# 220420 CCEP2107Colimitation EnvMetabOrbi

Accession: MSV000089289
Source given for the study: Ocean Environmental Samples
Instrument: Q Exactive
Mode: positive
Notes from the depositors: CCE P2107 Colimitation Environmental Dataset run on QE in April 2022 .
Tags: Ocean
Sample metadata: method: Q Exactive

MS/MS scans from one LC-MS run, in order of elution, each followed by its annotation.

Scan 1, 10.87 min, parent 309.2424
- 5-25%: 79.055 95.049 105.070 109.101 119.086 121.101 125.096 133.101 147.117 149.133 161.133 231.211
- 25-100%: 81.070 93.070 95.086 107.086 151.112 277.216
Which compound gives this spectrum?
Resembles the [M+H]+ spectrum of FA 18:3;O (m/z 295.2268); the precursor differs by +CH2. That gives C19H32O3 ([M+H]+). The link is tentative.
Fragment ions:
- 277.216 C18H29O2+ (loss of CH4O)
- 161.133 C12H17+
- 151.112 C10H15O+
- 149.133 C11H17+
- 147.117 C11H15+
- 133.101 C10H13+
- 125.096 C8H13O+
- 121.101 C9H13+
- 119.086 C9H11+
- 109.101 C8H13+
- 107.086 C8H11+
- 105.070 C8H9+
- 95.086 C7H11+
- 95.049 C6H7O+
- 93.070 C7H9+
- 81.070 C6H9+
- 79.055 C6H7+

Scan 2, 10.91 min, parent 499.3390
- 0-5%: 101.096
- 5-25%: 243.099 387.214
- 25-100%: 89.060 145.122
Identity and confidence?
Ion C24H52O8P+, likely [M+H]+ of C24H51O8P; structure open. Likely class: Organic phosphoric acids and derivatives.
Fragment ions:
- 387.214 C16H36O8P+
- 243.099 C8H20O6P+
- 145.122 C8H17O2+
- 101.096 C6H13O+
- 89.060 C4H9O2+

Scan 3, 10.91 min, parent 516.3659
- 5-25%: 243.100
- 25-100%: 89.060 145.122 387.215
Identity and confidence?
Composition C24H55NO8P+; not identified further. Another ion of the same compound would help confirm this.
Fragment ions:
- 387.215 C16H36O8P+
- 243.100 C8H20O6P+
- 145.122 C8H17O2+
- 89.060 C4H9O2+

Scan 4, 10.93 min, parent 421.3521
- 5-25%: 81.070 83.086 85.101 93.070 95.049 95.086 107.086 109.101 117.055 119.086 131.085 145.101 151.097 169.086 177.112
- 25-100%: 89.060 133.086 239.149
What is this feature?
Ion C23H49O6+, likely [M+H]+ of C23H48O6; structure open. Likely class: Organooxygen compounds.
Fragment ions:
- 239.149 C10H23O6+
- 169.086 C9H13O3+
- 151.097 C6H15O4+
- 145.101 C11H13+
- 131.085 C10H11+
- 119.086 C9H11+
- 117.055 C5H9O3+
- 109.101 C8H13+
- 107.086 C8H11+
- 95.086 C7H11+
- 95.049 C6H7O+
- 93.070 C7H9+
- 85.101 C6H13+
- 83.086 C6H11+
- 81.070 C6H9+
Ranked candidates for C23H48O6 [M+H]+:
- 2-[2-[2-[2-(2-tridecoxyethoxy)ethoxy]ethoxy]ethoxy]ethanol, CCCCCCCCCCCCCOCCOCCOCCOCCOCCO: 0.30
- CCCCCCC(C)CCCCCOCCOCCOCCOCCOCCO (in silico): 0.03
- other: 0.67

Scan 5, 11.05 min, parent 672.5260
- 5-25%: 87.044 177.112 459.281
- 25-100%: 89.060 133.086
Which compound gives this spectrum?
Ion C34H74NO11+, likely [M+NH4]+ of C34H70O11; structure open. Likely class: Organooxygen compounds.
Fragment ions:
- 459.281 C20H43O11+
- 177.112 C8H17O4+
- 133.086 C6H13O3+
- 89.060 C4H9O2+
- 87.044 C4H7O2+
Ranked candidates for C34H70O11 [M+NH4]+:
- CCCCCCCCCCCCCCOCCOCCOCCOCCOCCOCCOCCOCCOCCOCCO: 0.28
- CCCCCCCCCCCCC(C)OCCOCCOCCOCCOCCOCCOCCOCCOCCOCCO (in silico): 0.05
- other: 0.67

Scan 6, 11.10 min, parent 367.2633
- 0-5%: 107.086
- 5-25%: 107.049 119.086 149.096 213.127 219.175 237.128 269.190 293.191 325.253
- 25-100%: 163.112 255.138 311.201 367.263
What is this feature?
Composition C25H35O2+; not identified further.
Fragment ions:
- 367.263 C25H35O2+ (precursor)
- 325.253 C23H33O+ (loss of C2H2O)
- 311.201 C21H27O2+ (loss of C4H8)
- 293.191 C21H25O+ (loss of C4H10O)
- 269.190 C19H25O+ (loss of C6H10O)
- 255.138 C17H19O2+
- 237.128 C17H17O+
- 219.175 C15H23O+
- 213.127 C15H17O+
- 163.112 C11H15O+
- 149.096 C10H13O+
- 119.086 C9H11+
- 107.086 C8H11+
- 107.049 C7H7O+

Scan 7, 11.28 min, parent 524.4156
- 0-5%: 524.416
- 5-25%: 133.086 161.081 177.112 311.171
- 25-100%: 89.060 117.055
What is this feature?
Ion C27H58NO8+, likely [M+NH4]+ of C27H54O8; structure open.
Fragment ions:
- 524.416 C27H58NO8+ (precursor)
- 311.171 C13H27O8+
- 161.081 C7H13O4+
- 117.055 C5H9O3+
Ranked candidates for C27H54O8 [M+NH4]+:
- CCCCCCCCCCCCCCOCCOCCOCCOCCOCCOCC(=O)OC (in silico): 0.23
- other: 0.77

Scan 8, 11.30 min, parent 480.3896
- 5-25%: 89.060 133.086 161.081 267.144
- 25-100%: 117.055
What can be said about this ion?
Ion C25H54NO7+, likely [M+NH4]+ of C25H50O7; structure open.
Fragment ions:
- 267.144 C11H23O7+
- 161.081 C7H13O4+
- 117.055 C5H9O3+
Ranked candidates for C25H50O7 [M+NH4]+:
- CCCCCCCCCCCCCCOCCOCCOCCOCCOCC(=O)OC (in silico): 0.22
- other: 0.78
